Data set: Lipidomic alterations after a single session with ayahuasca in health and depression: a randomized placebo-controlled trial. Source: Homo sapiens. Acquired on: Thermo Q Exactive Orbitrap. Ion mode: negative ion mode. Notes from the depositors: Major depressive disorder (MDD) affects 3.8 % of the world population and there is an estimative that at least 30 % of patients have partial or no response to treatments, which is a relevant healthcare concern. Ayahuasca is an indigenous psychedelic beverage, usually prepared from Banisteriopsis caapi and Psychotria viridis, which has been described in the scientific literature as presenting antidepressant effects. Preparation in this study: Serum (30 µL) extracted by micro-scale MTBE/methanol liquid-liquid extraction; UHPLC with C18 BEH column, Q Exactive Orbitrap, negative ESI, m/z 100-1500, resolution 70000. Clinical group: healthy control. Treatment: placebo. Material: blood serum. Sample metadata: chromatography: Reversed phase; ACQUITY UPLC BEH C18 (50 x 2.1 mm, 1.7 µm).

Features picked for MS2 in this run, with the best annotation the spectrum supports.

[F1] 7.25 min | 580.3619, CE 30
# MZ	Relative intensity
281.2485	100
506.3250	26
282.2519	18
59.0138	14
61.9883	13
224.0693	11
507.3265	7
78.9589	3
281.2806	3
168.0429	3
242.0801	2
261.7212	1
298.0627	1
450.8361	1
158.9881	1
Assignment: The ion is C28H55NO9P-. Estimated probability 1.00.
Assigned peaks: m/z 59.0138 C2H3O2- | m/z 224.0693 C7H15NO5P- | m/z 281.2485 C18H33O2- | m/z 506.3250 C25H49NO7P- (loss of C3H6O2)

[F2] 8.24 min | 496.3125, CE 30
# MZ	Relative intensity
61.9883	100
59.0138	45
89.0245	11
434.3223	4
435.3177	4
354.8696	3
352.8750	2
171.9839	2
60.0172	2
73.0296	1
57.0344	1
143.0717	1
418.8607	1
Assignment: Level 4: C23H46NO10-.
Assigned peaks: m/z 59.0138 C2H3O2- | m/z 89.0245 C3H5O3-

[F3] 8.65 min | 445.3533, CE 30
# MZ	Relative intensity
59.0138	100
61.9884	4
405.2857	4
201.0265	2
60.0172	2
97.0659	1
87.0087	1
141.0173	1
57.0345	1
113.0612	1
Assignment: The ion is best explained as C25H49O6-.
Assigned peaks: m/z 59.0138 C2H3O2-

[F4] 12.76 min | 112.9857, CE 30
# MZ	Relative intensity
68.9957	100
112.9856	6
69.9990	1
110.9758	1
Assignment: Ion C2F3O2-, likely [M-H]- of C2HF3O2; structure open. Estimated probability 0.95.
Assigned peaks: m/z 68.9957 CF3- (loss of CO2) | m/z 112.9856 C2F3O2- precursor
Possible structures for C2HF3O2 [M-H]- (probability): Trifluoroacetic acid, O=C(O)C(F)(F)F (48%) | 2,2-difluoro-2-hydroxyacetyl fluoride, O=C(F)C(O)(F)F (10%) | difluoromethyl carbonofluoridate, O=C(F)OC(F)F (5%) | none of these (37%)
